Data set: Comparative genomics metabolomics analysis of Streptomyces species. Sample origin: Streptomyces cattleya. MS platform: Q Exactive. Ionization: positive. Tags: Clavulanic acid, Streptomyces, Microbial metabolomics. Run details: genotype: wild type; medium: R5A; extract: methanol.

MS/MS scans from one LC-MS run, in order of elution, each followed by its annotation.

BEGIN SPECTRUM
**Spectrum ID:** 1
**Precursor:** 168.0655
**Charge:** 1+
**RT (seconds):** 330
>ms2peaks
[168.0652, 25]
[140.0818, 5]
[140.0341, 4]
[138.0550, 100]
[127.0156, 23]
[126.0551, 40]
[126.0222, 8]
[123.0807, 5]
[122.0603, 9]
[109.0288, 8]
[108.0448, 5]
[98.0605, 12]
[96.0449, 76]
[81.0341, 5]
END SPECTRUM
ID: Fragments: 138.0550 C7H8NO2+, 96.0449 C5H6NO+. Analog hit: N-acetylglucosamine | CC(=O)NC1C(O)OC(CO)C(O)C1O | [M+H-2H2O]+ | delta -18.0106 | -H2O. 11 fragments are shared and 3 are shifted. That gives C8H10NO3+. The link is tentative.

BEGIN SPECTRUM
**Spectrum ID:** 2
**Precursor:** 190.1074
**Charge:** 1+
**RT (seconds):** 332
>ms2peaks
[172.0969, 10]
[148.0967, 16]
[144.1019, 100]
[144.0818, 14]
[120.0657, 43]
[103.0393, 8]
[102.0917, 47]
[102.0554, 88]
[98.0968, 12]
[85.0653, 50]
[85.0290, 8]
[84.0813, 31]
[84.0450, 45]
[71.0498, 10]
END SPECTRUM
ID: Level 2: C8H15NO4 | [M+H]+ | CCCC(=O)NC(C(=O)O)C(C)O

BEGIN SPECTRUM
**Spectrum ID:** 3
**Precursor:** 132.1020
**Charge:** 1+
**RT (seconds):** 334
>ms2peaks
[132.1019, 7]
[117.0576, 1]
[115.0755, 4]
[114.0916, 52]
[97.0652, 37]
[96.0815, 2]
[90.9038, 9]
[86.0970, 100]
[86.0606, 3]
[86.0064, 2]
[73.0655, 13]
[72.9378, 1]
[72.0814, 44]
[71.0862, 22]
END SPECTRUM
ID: Fragments: 114.0916 C6H12NO+, 97.0652 C6H9O+, 86.0970 C5H12N+, 72.0814 C4H10N+. Likely formula C6H13NO2 ([M+H]+, ion C6H14NO2+). Confidence 0.97.
Ranked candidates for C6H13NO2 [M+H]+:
0.17 2-hydroxy-3-methylpentanamide, CCC(C)C(O)C(N)=O
0.06 3-hydroxy-3-methylpentanamide, CCC(C)(O)CC(N)=O
0.06 4-hydroxy-3-methylpentanamide, CC(O)C(C)CC(N)=O
0.03 CCC(O)C(C)C(N)=O (in silico)
0.68 none of these

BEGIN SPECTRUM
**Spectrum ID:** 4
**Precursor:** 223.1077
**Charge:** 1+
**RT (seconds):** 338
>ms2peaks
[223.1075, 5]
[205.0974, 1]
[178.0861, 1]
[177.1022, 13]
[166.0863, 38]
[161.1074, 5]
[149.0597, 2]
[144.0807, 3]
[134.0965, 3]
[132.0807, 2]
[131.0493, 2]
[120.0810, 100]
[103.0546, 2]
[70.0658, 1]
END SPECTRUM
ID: Marker ions: 120.0810 phenylalanine immonium. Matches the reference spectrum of Glycyl-L-phenylalanine. Formula C11H14N2O3, ion [M+H]+, structure NCC(=O)NC(Cc1ccccc1)C(=O)O. Belongs to Organic acids and derivatives / Carboxylic acids and derivatives.

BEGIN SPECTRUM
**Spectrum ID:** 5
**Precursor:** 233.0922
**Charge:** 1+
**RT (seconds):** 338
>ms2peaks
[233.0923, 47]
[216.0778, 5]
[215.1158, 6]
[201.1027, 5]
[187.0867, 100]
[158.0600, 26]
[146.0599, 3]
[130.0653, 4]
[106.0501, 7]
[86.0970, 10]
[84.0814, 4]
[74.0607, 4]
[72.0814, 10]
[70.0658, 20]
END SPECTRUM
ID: Peaks explained: 187.0867 C11H11N2O+, 158.0600 C10H8NO+, 106.0501 C3H8NO3+, 70.0658 C4H8N+. Likely formula C12H12N2O3 ([M+H]+, ion C12H13N2O3+). Confidence 0.86.
Ranked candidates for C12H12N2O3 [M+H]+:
0.46 2-oxospiro[1H-indole-3,4'-pyrrolidine]-2'-carboxylic acid, O=C(O)C1CC2(CN1)C(=O)Nc1ccccc12
0.23 O=C(O)C1CCC2Nc3ccccc3C(=O)N21
0.31 none of these

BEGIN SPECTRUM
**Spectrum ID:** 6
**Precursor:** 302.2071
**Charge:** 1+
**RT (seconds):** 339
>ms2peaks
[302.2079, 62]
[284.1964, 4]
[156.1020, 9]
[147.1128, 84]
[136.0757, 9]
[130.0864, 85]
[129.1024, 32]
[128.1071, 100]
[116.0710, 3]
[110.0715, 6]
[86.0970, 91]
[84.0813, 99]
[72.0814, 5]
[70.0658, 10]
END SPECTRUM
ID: Likely formula C14H27N3O4 ([M+H]+, ion C14H28N3O4+). Confidence 0.97.
Ranked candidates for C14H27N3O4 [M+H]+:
0.11 CC(=O)NC(CC(C)C)C(=O)NC(CCCCN)C(=O)O
0.04 CCC(C)C(NC(C)=O)C(=O)NC(CCCCN)C(=O)O (in silico)
0.85 none of these

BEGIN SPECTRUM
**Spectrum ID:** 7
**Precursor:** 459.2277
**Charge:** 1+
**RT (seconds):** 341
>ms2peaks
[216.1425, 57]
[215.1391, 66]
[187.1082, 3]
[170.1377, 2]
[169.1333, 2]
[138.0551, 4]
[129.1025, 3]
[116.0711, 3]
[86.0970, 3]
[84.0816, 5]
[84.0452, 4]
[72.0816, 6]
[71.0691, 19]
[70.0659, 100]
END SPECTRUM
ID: Not annotated.

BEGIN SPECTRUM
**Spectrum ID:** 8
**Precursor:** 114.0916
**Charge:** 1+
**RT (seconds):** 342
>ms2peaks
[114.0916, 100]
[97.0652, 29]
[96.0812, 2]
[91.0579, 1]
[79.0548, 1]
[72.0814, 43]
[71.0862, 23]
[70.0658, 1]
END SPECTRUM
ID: Assigned ions: 97.0652 C6H9O+, 96.0812 C6H10N+, 72.0814 C4H10N+, 71.0862 C5H11+. Likely formula C6H11NO ([M+H]+, ion C6H12NO+). Confidence 0.95.

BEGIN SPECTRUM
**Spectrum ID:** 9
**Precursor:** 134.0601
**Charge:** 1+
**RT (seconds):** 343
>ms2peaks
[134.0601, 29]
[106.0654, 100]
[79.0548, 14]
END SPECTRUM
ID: Peaks explained: 106.0654 C7H8N+, 79.0548 C6H7+. Ion formula C8H8NO+; adduct and structure open. Confidence 1.00.
Ranked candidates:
0.27 2-Amino-3-methylbenzoic acid, Cc1cccc(C(=O)O)c1N as [M+H-H2O]+
0.05 2-Oxindole, O=C1Cc2ccccc2N1 as [M+H]+
0.04 Mandelonitrile, N#CC(O)c1ccccc1 as [M+H]+
0.03 2-Amino-4-methylbenzoic acid, Cc1ccc(C(=O)O)c(N)c1 as [M+H-H2O]+
0.61 none of these

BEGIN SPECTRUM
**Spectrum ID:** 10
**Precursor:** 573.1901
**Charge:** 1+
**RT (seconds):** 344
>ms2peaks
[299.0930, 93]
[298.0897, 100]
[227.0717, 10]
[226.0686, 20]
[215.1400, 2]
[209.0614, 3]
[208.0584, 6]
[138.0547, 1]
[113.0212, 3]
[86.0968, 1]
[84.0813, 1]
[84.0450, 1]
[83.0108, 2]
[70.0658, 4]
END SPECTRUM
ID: Not annotated.

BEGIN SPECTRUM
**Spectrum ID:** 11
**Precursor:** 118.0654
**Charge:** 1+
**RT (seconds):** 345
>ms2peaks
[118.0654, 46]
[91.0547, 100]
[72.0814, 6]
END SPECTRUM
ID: Ion formula C8H8N+; adduct and structure open. Confidence 0.98.

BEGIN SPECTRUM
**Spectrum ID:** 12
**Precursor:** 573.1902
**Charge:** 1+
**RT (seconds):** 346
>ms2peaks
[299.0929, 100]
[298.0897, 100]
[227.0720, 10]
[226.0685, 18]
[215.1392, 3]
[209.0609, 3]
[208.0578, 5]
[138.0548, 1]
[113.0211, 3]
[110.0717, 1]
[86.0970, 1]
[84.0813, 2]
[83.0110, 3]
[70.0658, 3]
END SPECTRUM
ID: Not annotated.

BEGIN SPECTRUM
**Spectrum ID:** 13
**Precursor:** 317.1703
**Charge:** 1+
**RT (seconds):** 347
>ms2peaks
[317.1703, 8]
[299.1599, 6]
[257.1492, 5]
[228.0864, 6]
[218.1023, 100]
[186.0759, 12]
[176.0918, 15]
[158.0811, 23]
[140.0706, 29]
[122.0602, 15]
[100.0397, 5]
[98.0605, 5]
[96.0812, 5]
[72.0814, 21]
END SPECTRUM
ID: Ion formula probably C14H25N2O6+. Confidence 0.51.

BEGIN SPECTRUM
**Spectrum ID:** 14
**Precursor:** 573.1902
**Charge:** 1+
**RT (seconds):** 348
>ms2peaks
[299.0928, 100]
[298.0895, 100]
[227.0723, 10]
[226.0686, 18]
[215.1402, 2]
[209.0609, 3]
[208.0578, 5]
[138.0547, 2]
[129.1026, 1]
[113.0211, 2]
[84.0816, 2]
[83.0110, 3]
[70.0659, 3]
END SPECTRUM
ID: No confident match or formula.

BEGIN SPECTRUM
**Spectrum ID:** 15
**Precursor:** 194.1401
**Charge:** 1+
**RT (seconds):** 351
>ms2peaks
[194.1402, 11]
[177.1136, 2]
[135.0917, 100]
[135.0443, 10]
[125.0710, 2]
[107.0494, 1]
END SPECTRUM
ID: Likely formula C9H15N5 ([M+H]+, ion C9H16N5+). Confidence 0.92.

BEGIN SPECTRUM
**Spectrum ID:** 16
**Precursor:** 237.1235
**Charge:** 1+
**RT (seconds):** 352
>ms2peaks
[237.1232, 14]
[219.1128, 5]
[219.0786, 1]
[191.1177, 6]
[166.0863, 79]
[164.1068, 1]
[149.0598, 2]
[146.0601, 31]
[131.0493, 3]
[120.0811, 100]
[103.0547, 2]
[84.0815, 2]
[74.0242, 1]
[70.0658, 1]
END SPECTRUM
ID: Likely formula C12H16N2O3 ([M+H]+, ion C12H17N2O3+). Likely class: Carboxylic acids and derivatives. Confidence 0.98.
Ranked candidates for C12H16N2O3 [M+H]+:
0.30 Ala-phe, CC(N)C(=O)NC(Cc1ccccc1)C(=O)O
0.70 none of these

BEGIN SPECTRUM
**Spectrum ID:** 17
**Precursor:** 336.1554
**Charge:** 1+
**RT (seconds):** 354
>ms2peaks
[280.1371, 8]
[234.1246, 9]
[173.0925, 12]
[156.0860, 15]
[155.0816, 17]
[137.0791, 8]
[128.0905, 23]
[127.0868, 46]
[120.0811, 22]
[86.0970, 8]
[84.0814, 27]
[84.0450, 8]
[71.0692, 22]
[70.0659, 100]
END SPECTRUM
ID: Likely formula C16H21N3O5 ([M+H]+, ion C16H22N3O5+). Confidence 0.94.

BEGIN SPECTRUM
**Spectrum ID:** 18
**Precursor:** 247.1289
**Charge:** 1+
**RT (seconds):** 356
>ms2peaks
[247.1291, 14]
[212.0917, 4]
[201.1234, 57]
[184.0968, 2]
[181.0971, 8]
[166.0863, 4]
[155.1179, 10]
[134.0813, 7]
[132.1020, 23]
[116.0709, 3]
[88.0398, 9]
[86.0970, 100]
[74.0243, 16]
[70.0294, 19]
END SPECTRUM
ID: Fragments: 201.1234 C9H17N2O3+, 86.0970 C5H12N+. Likely formula C10H18N2O5 ([M+H]+, ion C10H19N2O5+). Confidence 0.98.
Ranked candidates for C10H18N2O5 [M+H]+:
0.25 beta-Aspartylleucine, CC(C)CC(NC(=O)CC(N)C(=O)O)C(=O)O
0.03 Asp-Ile, CCC(C)C(NC(=O)C(N)CC(=O)O)C(=O)O
0.72 none of these

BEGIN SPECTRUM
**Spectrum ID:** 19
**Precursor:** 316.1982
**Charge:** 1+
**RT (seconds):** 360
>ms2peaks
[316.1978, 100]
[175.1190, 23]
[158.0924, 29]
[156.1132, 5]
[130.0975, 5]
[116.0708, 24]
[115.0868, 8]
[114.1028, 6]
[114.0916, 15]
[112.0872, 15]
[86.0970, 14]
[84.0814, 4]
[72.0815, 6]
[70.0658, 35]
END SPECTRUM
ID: Likely formula C13H25N5O4 ([M+H]+, ion C13H26N5O4+). Likely class: Carboxylic acids and derivatives. Confidence 0.97.

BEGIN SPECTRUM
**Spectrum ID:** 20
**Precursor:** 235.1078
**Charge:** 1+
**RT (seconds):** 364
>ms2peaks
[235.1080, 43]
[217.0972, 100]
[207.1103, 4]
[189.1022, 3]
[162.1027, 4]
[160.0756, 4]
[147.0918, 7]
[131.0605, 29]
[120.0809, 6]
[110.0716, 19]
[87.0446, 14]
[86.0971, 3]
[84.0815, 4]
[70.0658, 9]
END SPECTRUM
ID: Fragments: 217.0972 C12H13N2O2+, 131.0605 C8H7N2+, 87.0446 C4H7O2+. Likely formula C12H14N2O3 ([M+H]+, ion C12H15N2O3+). Confidence 0.76.

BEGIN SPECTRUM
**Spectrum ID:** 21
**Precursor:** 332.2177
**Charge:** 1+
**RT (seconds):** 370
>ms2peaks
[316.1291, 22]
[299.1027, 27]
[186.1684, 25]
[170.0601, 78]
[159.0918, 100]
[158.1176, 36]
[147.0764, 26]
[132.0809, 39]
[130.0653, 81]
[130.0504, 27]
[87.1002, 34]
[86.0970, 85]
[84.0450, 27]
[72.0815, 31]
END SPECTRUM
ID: Peaks explained: 159.0918 C10H11N2+, 130.0653 C9H8N+, 86.0970 C5H12N+. Likely formula C15H29N3O5 ([M+H]+, ion C15H30N3O5+). Confidence 0.94.

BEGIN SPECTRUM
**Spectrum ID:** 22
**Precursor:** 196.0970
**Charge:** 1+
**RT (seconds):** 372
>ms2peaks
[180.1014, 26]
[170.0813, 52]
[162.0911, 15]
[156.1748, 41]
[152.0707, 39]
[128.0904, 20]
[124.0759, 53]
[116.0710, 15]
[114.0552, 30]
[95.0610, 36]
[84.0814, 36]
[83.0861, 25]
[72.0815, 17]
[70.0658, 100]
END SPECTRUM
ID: Main product ions: 124.0759 C7H10NO+, 70.0658 C4H8N+. Ion formula C10H14NO3+; adduct and structure open. Confidence 0.99.

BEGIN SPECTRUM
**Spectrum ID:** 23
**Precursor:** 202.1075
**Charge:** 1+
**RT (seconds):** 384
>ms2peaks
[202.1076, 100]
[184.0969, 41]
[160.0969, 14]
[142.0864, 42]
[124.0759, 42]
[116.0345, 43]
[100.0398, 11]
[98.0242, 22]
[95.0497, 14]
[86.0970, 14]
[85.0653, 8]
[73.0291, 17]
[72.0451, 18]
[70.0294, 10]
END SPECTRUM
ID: Neutral formula C9H17NO5 ([M+H-H2O]+); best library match pantothenic acid, SMILES CC(C)(CO)C(O)C(=O)NCCC(=O)O. (Organic oxygen compounds / Organooxygen compounds)

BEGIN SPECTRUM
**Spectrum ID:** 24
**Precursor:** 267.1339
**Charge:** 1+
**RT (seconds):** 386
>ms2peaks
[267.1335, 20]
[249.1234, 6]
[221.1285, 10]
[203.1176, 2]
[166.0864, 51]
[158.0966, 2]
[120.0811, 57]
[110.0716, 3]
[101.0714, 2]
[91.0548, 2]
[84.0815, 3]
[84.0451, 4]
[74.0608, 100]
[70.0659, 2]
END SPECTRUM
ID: [M+H]+, C13H18N2O4, N(C(=O)C(N)C(C)O)C(Cc1ccccc1)C(=O)O, H-Thr-Phe-OH [level 2]. (Organic acids and derivatives / Carboxylic acids and derivatives)

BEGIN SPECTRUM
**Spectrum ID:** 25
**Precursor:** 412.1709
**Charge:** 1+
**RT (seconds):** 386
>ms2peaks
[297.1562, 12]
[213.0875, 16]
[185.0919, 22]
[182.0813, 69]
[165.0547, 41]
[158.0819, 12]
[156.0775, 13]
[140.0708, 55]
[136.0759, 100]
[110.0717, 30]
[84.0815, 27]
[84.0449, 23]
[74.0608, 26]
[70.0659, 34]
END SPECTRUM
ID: Fragments: 182.0813 C9H12NO3+, 165.0547 C9H9O3+, 140.0708 C7H10NO2+, 136.0759 C8H10NO+, 110.0717 C5H8N3+, 70.0659 C4H8N+. Likely formula C18H25N3O8 ([M+H]+, ion C18H26N3O8+). Confidence 0.96.
Ranked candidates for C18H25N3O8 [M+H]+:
0.48 Glu-Thr-Tyr, CC(O)C(NC(=O)C(N)CCC(=O)O)C(=O)NC(Cc1ccc(O)cc1)C(=O)O
0.52 none of these

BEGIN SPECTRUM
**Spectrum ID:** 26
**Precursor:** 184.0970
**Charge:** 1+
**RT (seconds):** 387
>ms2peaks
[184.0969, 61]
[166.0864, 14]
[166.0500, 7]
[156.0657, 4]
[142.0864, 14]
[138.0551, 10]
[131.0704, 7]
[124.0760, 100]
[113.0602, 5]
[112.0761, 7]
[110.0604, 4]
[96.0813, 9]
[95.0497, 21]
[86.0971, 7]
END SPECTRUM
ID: Fragments: 166.0864 C9H12NO2+, 142.0864 C7H12NO2+, 138.0551 C7H8NO2+, 124.0760 C7H10NO+, 96.0813 C6H10N+, 95.0497 C6H7O+. Ion formula C9H14NO3+; adduct and structure open. Possibly formed in the source. Confidence 0.99.

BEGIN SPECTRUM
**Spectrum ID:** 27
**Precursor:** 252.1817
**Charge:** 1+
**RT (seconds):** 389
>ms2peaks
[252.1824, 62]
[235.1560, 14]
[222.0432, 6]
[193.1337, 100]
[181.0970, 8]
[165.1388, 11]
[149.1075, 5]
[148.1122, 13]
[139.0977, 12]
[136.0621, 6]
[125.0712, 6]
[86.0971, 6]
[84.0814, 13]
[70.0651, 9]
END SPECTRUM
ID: Main product ions: 235.1560 C12H19N4O+, 193.1337 C11H17N2O+. Ion formula probably C12H22N5O+. Confidence 0.67.

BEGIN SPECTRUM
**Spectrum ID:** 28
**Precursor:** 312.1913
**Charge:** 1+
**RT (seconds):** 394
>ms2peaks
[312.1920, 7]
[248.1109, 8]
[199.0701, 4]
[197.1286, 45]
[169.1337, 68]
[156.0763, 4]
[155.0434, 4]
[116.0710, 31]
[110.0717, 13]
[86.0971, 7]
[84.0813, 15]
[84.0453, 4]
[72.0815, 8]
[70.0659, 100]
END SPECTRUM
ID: Likely formula C15H25N3O4 ([M+H]+, ion C15H26N3O4+). Confidence 0.97.
Ranked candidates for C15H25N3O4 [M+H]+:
0.30 Pro-Val-Pro, CC(C)C(NC(=O)C1CCCN1)C(=O)N1CCCC1C(=O)O
0.12 Val-pro-pro, CC(C)C(N)C(=O)N1CCCC1C(=O)N1CCCC1C(=O)O
0.58 none of these

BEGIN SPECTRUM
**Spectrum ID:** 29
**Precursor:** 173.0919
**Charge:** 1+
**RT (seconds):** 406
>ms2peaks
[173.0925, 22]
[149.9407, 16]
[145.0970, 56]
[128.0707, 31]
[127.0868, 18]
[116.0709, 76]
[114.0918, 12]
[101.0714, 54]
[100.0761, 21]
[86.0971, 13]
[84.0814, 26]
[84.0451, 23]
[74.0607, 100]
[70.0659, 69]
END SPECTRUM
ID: Assigned ions: 145.0970 C6H13N2O2+, 116.0709 C5H10NO2+, 74.0607 C3H8NO+, 70.0659 C4H8N+. Ion formula C7H13N2O3+; adduct and structure open. Confidence 1.00.

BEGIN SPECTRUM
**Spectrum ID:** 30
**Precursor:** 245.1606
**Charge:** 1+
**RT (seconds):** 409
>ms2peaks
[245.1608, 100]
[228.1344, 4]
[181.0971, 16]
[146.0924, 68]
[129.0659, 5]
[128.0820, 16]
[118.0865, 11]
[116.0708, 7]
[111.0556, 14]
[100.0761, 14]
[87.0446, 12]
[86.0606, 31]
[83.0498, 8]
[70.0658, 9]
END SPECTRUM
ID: Likely formula C10H20N4O3 ([M+H]+, ion C10H21N4O3+). Confidence 0.91.

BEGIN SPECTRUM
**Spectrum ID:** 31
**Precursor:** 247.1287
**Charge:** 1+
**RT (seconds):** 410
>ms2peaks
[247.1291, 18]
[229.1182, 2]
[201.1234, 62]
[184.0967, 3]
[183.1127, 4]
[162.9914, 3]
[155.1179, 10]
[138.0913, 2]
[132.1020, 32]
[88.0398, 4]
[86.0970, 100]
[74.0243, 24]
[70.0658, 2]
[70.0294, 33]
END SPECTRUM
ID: Likely formula C10H18N2O5 ([M+H]+, ion C10H19N2O5+). Confidence 0.99.
Ranked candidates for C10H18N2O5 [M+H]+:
0.37 beta-Aspartylleucine, CC(C)CC(NC(=O)CC(N)C(=O)O)C(=O)O
0.03 Asp-Ile, CCC(C)C(NC(=O)C(N)CC(=O)O)C(=O)O
0.60 none of these

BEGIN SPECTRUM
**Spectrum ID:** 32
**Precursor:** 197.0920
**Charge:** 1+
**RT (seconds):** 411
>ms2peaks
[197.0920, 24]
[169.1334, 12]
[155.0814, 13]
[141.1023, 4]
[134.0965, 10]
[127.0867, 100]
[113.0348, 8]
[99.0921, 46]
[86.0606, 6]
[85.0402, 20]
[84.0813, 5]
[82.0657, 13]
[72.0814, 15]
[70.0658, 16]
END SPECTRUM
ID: Ion formula C9H13N2O3+; adduct and structure open. Confidence 1.00.

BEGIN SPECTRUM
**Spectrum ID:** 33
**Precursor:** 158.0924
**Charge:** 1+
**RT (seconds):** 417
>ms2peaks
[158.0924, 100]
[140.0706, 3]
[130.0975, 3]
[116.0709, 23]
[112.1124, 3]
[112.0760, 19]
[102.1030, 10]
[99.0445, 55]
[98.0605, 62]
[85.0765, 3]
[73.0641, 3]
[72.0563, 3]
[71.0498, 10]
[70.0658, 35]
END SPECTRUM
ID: Ion formula C6H12N3O2+; adduct and structure open. Confidence 0.99.
